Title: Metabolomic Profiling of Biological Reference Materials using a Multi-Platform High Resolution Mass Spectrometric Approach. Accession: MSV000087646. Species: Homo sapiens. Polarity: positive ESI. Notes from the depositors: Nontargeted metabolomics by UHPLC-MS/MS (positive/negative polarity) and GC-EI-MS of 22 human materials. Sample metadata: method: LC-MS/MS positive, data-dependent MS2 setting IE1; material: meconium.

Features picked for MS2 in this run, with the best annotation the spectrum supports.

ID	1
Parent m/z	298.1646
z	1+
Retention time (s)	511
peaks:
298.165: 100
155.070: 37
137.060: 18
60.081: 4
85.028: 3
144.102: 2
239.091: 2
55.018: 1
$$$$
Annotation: Composition C15H24NO5+; not identified further. Estimated probability 0.99.
Fragment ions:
60.081 C3H10N+
85.028 C4H5O2+
137.060 C8H9O2+
144.102 C7H14NO2+
155.070 C8H11O3+
239.091 C12H15O5+
298.165 precursor

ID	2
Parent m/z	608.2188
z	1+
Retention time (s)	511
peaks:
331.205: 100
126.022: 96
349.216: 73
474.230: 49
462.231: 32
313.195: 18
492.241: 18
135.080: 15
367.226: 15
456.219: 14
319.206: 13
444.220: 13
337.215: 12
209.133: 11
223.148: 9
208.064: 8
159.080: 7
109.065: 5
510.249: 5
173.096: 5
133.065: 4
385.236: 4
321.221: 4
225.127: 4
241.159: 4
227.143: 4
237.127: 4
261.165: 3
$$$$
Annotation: C26H42NO11S2+; most likely C26H41NO11S2 as [M+H]+. No structure assigned. Estimated probability 0.93.
Fragment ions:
109.065 C7H9O+
126.022 C2H8NO3S+
133.065 C9H9O+
135.080 C9H11O+
159.080 C11H11O+
173.096 C12H13O+
208.064 C7H14NO4S+
209.133 C16H17+
223.148 C17H19+
225.127 C16H17O+
241.159 C17H21O+
313.195 C24H25+
319.206 C23H27O+
321.221 C23H29O+
331.205 C24H27O+
337.215 C23H29O2+
349.216 C24H29O2+
367.226 C24H31O3+
385.236 C24H33O4+
444.220 C25H34NO4S+
462.231 C25H36NO5S+

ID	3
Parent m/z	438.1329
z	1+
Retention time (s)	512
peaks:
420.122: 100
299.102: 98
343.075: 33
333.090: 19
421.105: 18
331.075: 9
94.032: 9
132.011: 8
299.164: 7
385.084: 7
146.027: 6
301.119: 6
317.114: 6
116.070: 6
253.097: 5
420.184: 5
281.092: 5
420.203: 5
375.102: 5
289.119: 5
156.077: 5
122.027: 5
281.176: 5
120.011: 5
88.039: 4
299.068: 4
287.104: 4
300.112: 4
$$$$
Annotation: Ion formula probably C19H24N3O7S+. Estimated probability 0.82.
Fragment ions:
88.039 C3H6NO2+
94.032 C2H8NOS+
116.070 C5H10NO2+
120.011 C3H6NO2S+
122.027 C3H8NO2S+
132.011 C4H6NO2S+
146.027 C5H8NO2S+
156.077 C6H10N3O2+
253.097 C15H13N2O2+
281.092 C16H13N2O3+
289.119 C15H17N2O4+
299.102 C16H15N2O4+
301.119 C16H17N2O4+
317.114 C16H17N2O5+
331.075 C16H15N2O4S+
333.090 C16H17N2O4S+
343.075 C17H15N2O4S+
375.102 C18H19N2O5S+
385.084 C19H17N2O5S+
420.122 C19H22N3O6S+
421.105 C19H21N2O7S+

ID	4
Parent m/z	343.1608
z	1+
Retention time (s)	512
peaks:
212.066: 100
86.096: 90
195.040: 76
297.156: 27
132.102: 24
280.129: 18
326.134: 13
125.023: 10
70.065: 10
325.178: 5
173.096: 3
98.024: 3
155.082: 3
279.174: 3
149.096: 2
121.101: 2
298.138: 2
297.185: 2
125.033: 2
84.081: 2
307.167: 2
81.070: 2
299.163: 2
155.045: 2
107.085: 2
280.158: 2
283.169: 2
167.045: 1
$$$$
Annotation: C14H23N4O6+; most likely C14H22N4O6 as [M+H]+. No structure assigned. Estimated probability 0.97.
Fragment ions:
70.065 C4H8N+
86.096 C5H12N+
125.023 C6H5O3+
132.102 C6H14NO2+
195.040 C8H7N2O4+
212.066 C8H10N3O4+
280.129 C13H18N3O4+
297.156 C13H21N4O4+
326.134 C14H20N3O6+

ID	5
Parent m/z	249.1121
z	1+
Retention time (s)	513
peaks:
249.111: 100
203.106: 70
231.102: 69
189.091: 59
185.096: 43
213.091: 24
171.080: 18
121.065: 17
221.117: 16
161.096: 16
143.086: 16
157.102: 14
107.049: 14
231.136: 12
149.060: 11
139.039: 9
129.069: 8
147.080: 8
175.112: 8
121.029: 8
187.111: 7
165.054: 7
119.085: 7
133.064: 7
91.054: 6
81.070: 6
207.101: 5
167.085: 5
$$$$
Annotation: Level 3: related to the [M+H-H2O]+ ion of artemisinin, CC1CCC2C(C)C(=O)OC3OC4(C)CCC1C32OO4, with -CH4 (-16.0313 Da). Ion formula C14H17O4+. The formula is firmer than the structure.
Fragment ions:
81.070 C6H9+
91.054 C7H7+
107.049 C7H7O+
119.085 C9H11+
121.065 C8H9O+
129.069 C10H9+
133.064 C9H9O+
143.086 C11H11+
147.080 C10H11O+
149.060 C9H9O2+
157.102 C12H13+
161.096 C11H13O+
167.085 C13H11+
171.080 C12H11O+
175.112 C12H15O+
185.096 C13H13O+
187.111 C13H15O+
189.091 C12H13O2+
203.106 C13H15O2+
207.101 C12H15O3+
213.091 C14H13O2+
221.117 C13H17O3+
231.102 C14H15O3+
249.111 precursor

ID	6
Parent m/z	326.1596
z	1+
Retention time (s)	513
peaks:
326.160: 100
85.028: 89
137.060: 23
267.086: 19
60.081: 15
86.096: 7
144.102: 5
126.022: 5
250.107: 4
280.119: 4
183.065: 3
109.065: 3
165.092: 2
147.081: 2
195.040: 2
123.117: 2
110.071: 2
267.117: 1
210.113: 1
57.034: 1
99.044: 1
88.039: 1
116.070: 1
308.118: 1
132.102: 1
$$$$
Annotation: C16H24NO6+; most likely C16H23NO6 as [M+H]+. No structure assigned. Estimated probability 0.93.
Fragment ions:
60.081 C3H10N+
85.028 C4H5O2+
86.096 C5H12N+
137.060 C8H9O2+
144.102 C7H14NO2+
250.107 C13H16NO4+
267.086 C13H15O6+
280.119 C14H18NO5+
326.160 precursor
Ranked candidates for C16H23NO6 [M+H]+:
COc1cc(CC(=O)OC(CC(=O)[O-])C[N+](C)(C)C)ccc1O (in silico): 0.15
something else: 0.85

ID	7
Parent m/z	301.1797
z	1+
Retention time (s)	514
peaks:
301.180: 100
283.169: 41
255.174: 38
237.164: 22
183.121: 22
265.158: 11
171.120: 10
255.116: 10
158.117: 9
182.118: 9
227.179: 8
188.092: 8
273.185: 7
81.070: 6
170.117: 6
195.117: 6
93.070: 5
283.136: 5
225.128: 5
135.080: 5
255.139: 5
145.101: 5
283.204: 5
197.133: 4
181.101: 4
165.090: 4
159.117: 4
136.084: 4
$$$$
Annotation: Composition C19H25O3+; not identified further. Estimated probability 1.00.
Fragment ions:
81.070 C6H9+
93.070 C7H9+
135.080 C9H11O+
145.101 C11H13+
159.117 C12H15+
165.090 C10H13O2+
181.101 C14H13+
195.117 C15H15+
197.133 C15H17+
225.128 C16H17O+
227.179 C17H23+
237.164 C18H21+
255.174 C18H23O+
265.158 C19H21O+
273.185 C18H25O2+
283.169 C19H23O2+
301.180 precursor

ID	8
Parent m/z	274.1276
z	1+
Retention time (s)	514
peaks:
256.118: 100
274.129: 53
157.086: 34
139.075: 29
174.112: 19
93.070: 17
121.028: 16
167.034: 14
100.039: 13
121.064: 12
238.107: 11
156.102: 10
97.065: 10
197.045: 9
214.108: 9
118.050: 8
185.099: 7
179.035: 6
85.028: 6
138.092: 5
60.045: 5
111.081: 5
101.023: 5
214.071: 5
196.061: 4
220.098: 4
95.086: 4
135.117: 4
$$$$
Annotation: Ion formula probably C12H20NO6+. Estimated probability 0.63.
Fragment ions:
60.045 C2H6NO+
85.028 C4H5O2+
93.070 C7H9+
95.086 C7H11+
97.065 C6H9O+
100.039 C4H6NO2+
101.023 C4H5O3+
111.081 C7H11O+
118.050 C4H8NO3+
121.028 C7H5O2+
121.064 C8H9O+
135.117 C10H15+
138.092 C8H12NO+
139.075 C8H11O2+
156.102 C8H14NO2+
157.086 C8H13O3+
174.112 C8H16NO3+
179.035 C9H7O4+
196.061 C9H10NO4+
197.045 C9H9O5+
214.071 C9H12NO5+
214.108 C10H16NO4+
238.107 C12H16NO4+
256.118 C12H18NO5+
274.129 precursor

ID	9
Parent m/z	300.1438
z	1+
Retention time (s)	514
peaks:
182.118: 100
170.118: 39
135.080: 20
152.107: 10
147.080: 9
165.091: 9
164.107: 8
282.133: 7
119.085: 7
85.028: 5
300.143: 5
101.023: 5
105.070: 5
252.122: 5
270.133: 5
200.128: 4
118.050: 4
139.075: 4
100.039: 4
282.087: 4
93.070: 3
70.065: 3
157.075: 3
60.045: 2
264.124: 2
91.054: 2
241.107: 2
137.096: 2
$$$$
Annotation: Composition C14H22NO6+; not identified further. Estimated probability 0.99.
Fragment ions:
85.028 C4H5O2+
101.023 C4H5O3+
105.070 C8H9+
118.050 C4H8NO3+
119.085 C9H11+
135.080 C9H11O+
139.075 C8H11O2+
147.080 C10H11O+
152.107 C9H14NO+
164.107 C10H14NO+
165.091 C10H13O2+
170.118 C9H16NO2+
182.118 C10H16NO2+
200.128 C10H18NO3+
252.122 C13H18NO4+
270.133 C13H20NO5+
282.133 C14H20NO5+
300.143 precursor

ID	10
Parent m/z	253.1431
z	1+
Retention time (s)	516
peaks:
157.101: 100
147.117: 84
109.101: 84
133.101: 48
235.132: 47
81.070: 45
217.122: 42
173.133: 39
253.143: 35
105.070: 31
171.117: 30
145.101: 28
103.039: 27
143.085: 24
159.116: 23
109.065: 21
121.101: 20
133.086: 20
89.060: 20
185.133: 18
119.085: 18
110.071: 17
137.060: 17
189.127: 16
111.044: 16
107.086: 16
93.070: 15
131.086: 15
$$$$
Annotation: C14H21O4+; most likely C14H20O4 as [M+H]+. No structure assigned. Estimated probability 0.92.
Fragment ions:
81.070 C6H9+
93.070 C7H9+
103.039 C4H7O3+
105.070 C8H9+
107.086 C8H11+
109.065 C7H9O+
109.101 C8H13+
111.044 C6H7O2+
119.085 C9H11+
121.101 C9H13+
131.086 C10H11+
133.101 C10H13+
137.060 C8H9O2+
143.085 C11H11+
145.101 C11H13+
147.117 C11H15+
157.101 C12H13+
159.116 C12H15+
171.117 C13H15+
173.133 C13H17+
189.127 C13H17O+
217.122 C14H17O2+
235.132 C14H19O3+
253.143 precursor

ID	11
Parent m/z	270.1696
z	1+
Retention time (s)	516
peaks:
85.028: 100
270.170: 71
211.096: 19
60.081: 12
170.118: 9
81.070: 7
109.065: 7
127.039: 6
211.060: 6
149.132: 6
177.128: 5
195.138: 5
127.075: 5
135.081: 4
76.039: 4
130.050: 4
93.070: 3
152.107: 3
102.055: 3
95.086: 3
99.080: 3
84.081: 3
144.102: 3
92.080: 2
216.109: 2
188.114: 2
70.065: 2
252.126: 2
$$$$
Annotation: [M+H]+ of CAR 7:2, C14H23NO4 (rule-based lipid annotation).
Fragment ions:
60.081 C3H10N+
81.070 C6H9+
85.028 C4H5O2+
109.065 C7H9O+
127.039 C6H7O3+
127.075 C7H11O2+
135.081 C9H11O+
149.132 C11H17+
170.118 C9H16NO2+
177.128 C12H17O+
195.138 C12H19O2+
211.096 C11H15O4+
270.170 precursor

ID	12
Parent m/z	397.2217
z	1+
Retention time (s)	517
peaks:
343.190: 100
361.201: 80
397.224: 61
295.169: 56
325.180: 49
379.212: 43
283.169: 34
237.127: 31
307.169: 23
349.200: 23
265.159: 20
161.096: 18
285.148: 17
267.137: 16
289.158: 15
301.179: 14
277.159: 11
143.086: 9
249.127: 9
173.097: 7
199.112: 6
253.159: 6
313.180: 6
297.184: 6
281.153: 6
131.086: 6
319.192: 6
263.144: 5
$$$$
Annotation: Level 3: related to the [M+H]+ ion of 6-beta-Hydroxycortisol, CC12CCC(=O)C=C1C(O)CC1C2C(O)CC2(C)C1CCC2(O)C(=O)CO, with +H2O (+18.0106 Da). Ion formula C21H33O7+. The formula is firmer than the structure.
Fragment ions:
199.112 C14H15O+
249.127 C18H17O+
253.159 C18H21O+
265.159 C19H21O+
267.137 C18H19O2+
277.159 C20H21O+
281.153 C19H21O2+
283.169 C19H23O2+
285.148 C18H21O3+
295.169 C20H23O2+
297.184 C20H25O2+
301.179 C19H25O3+
307.169 C21H23O2+
313.180 C20H25O3+
325.180 C21H25O3+
343.190 C21H27O4+
349.200 C20H29O5+
361.201 C21H29O5+
379.212 C21H31O6+
397.224 precursor

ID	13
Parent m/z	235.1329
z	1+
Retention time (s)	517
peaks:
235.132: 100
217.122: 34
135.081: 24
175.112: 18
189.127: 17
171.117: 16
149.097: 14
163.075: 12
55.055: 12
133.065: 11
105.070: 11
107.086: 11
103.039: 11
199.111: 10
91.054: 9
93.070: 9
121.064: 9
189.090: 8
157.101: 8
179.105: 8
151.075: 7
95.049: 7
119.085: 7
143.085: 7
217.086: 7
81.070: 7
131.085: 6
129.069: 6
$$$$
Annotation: Composition C14H19O3+; not identified further. Estimated probability 0.99.
Fragment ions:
55.055 C4H7+
81.070 C6H9+
91.054 C7H7+
93.070 C7H9+
95.049 C6H7O+
103.039 C4H7O3+
105.070 C8H9+
107.086 C8H11+
119.085 C9H11+
121.064 C8H9O+
129.069 C10H9+
131.085 C10H11+
133.065 C9H9O+
135.081 C9H11O+
143.085 C11H11+
149.097 C10H13O+
151.075 C9H11O2+
157.101 C12H13+
163.075 C10H11O2+
171.117 C13H15+
175.112 C12H15O+
189.090 C12H13O2+
189.127 C13H17O+
199.111 C14H15O+
217.122 C14H17O2+
235.132 precursor

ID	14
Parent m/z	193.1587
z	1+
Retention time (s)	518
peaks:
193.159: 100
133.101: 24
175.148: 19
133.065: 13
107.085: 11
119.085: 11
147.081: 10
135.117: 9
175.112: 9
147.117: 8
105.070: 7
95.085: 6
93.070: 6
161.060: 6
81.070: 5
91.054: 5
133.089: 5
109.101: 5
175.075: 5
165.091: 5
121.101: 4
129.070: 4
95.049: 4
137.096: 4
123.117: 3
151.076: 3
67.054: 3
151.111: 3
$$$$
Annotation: Composition C13H21O+; not identified further. Estimated probability 1.00.
Fragment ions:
67.054 C5H7+
81.070 C6H9+
91.054 C7H7+
93.070 C7H9+
95.049 C6H7O+
95.085 C7H11+
105.070 C8H9+
107.085 C8H11+
109.101 C8H13+
119.085 C9H11+
121.101 C9H13+
123.117 C9H15+
133.101 C10H13+
135.117 C10H15+
137.096 C9H13O+
147.117 C11H15+
151.111 C10H15O+
175.148 C13H19+
193.159 precursor

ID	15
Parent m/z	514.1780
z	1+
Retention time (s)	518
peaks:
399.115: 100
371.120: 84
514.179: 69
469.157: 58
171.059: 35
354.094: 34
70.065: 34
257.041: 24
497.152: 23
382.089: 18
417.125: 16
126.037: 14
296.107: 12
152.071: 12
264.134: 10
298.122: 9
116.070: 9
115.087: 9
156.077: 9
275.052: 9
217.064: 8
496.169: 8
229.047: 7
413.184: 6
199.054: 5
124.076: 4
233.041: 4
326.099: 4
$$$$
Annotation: C21H32N5O6S2+; most likely C21H31N5O6S2 as [M+H]+. No structure assigned. Estimated probability 0.99.
Fragment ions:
70.065 C4H8N+
115.087 C5H11N2O+
116.070 C5H10NO2+
124.076 C7H10NO+
126.037 C6H8NS+
152.071 C8H10NO2+
156.077 C6H10N3O2+
171.059 C7H11N2OS+
229.047 C9H13N2OS2+
264.134 C13H18N3O3+
296.107 C13H18N3O3S+
298.122 C13H20N3O3S+
326.099 C14H20N3O2S2+
354.094 C15H20N3O3S2+
371.120 C15H23N4O3S2+
382.089 C16H20N3O4S2+
399.115 C16H23N4O4S2+
413.184 C18H29N4O5S+
417.125 C16H25N4O5S2+
469.157 C20H29N4O5S2+
496.169 C21H30N5O5S2+
497.152 C21H29N4O6S2+
514.179 precursor
Ranked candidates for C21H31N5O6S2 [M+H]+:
NC1CSSCC(C(=O)N2CCCC2C(=O)O)NC(=O)C2CCCN2C(=O)C2CCCN2C1=O (in silico): 0.15
something else: 0.85

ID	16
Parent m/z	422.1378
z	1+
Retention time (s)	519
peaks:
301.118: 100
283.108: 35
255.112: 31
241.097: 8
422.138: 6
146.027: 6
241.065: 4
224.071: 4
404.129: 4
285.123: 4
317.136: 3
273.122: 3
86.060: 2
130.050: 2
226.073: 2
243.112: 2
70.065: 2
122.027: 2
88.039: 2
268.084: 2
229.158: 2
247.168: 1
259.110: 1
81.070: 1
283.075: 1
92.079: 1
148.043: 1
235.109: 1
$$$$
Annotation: Composition C19H24N3O6S+; not identified further. Estimated probability 0.96.
Fragment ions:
146.027 C5H8NO2S+
241.097 C14H13N2O2+
255.112 C15H15N2O2+
283.108 C16H15N2O3+
301.118 C16H17N2O4+
422.138 precursor

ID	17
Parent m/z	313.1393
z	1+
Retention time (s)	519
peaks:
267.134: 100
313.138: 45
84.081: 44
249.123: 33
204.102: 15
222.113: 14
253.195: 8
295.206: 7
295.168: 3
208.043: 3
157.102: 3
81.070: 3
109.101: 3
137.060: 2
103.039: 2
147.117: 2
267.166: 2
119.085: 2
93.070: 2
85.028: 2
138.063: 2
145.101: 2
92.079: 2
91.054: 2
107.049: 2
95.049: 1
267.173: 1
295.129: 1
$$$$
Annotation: C14H21N2O6+; most likely C14H20N2O6 as [M+H]+. No structure assigned. Estimated probability 0.84.
Fragment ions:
84.081 C5H10N+
204.102 C12H14NO2+
222.113 C12H16NO3+
249.123 C13H17N2O3+
267.134 C13H19N2O4+
313.138 precursor

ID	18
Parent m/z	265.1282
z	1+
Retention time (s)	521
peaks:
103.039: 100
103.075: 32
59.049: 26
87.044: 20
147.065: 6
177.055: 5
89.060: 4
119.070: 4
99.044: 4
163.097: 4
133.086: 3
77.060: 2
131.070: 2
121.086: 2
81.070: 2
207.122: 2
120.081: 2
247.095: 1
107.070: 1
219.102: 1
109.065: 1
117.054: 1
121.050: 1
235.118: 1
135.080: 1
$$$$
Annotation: Composition C11H21O7+; not identified further. Estimated probability 0.97.
Fragment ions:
59.049 C3H7O+
87.044 C4H7O2+
89.060 C4H9O2+
103.039 C4H7O3+
103.075 C5H11O2+
147.065 C6H11O4+
177.055 C10H9O3+
Ranked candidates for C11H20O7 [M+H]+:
1,3,6,9,12,15-hexaoxacycloheptadecan-4-one, O=C1COCCOCCOCCOCCOCO1: 0.06
1,3,6,9,12,15-hexaoxacycloheptadecan-2-one, O=C1OCCOCCOCCOCCOCCO1: 0.04
something else: 0.90

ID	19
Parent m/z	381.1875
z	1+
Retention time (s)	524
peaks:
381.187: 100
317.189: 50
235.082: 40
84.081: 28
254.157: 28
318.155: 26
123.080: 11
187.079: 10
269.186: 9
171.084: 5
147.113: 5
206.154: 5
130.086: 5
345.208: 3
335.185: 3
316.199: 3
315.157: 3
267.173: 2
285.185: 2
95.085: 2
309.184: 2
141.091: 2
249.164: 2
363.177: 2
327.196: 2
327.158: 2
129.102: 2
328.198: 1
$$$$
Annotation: C16H33N2O4S2+ fits the precursor and fragments; [M+H]+ of C16H32N2O4S2. Structure not assigned.
Fragment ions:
84.081 C5H10N+
123.080 C8H11O+
130.086 C6H12NO2+
147.113 C6H15N2O2+
171.084 C9H15OS+
187.079 C9H15O2S+
206.154 C13H20NO+
235.082 C10H19O2S2+
254.157 C14H24NOS+
267.173 C11H27N2O3S+
269.186 C14H25N2O3+
317.189 C15H29N2O3S+
318.155 C15H28NO2S2+
381.187 precursor

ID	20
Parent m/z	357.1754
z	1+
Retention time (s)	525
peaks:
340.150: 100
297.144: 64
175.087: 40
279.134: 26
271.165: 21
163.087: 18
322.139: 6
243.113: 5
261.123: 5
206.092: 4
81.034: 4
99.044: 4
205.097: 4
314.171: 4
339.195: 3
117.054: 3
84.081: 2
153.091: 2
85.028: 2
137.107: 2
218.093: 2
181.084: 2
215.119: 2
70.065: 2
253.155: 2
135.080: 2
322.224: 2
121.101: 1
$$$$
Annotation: Composition C15H25N4O6+; not identified further. Estimated probability 0.99.
Fragment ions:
163.087 C9H11N2O+
175.087 C10H11N2O+
206.092 C10H12N3O2+
243.113 C14H15N2O2+
261.123 C14H17N2O3+
271.165 C13H23N2O4+
279.134 C14H19N2O4+
297.144 C14H21N2O5+
322.139 C15H20N3O5+
340.150 C15H22N3O6+

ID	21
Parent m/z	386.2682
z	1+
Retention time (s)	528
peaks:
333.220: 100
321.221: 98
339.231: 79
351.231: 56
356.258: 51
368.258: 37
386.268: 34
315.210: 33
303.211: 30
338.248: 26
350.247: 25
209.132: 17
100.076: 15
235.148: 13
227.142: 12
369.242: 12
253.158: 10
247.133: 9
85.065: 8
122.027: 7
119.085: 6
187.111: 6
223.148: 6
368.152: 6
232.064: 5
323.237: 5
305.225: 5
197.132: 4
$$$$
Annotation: Composition C24H36NO3+; not identified further. Estimated probability 0.96.
Fragment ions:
85.065 C5H9O+
100.076 C5H10NO+
119.085 C9H11+
187.111 C13H15O+
197.132 C15H17+
209.132 C16H17+
223.148 C17H19+
227.142 C16H19O+
247.133 C15H19O3+
253.158 C18H21O+
303.211 C23H27+
315.210 C24H27+
321.221 C23H29O+
323.237 C23H31O+
333.220 C24H29O+
338.248 C23H32NO+
339.231 C23H31O2+
350.247 C24H32NO+
351.231 C24H31O2+
356.258 C23H34NO2+
368.258 C24H34NO2+
369.242 C24H33O3+
386.268 precursor

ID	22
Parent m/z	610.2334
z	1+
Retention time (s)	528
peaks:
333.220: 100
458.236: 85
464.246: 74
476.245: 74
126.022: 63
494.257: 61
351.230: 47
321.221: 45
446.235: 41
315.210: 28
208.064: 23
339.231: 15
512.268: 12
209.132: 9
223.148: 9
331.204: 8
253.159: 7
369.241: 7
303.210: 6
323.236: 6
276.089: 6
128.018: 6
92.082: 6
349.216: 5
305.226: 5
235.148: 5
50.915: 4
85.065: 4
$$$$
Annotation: C26H44NO11S2+; most likely C26H43NO11S2 as [M+H]+. No structure assigned. Class: Steroids and steroid derivatives. Estimated probability 0.95.
Fragment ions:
85.065 C5H9O+
126.022 C2H8NO3S+
208.064 C7H14NO4S+
209.132 C16H17+
223.148 C17H19+
235.148 C18H19+
253.159 C18H21O+
303.210 C23H27+
305.226 C23H29+
315.210 C24H27+
321.221 C23H29O+
323.236 C23H31O+
333.220 C24H29O+
339.231 C23H31O2+
349.216 C24H29O2+
446.235 C25H36NO4S+
464.246 C25H38NO5S+
476.245 C23H40O8S+•
512.268 C26H42NO7S+
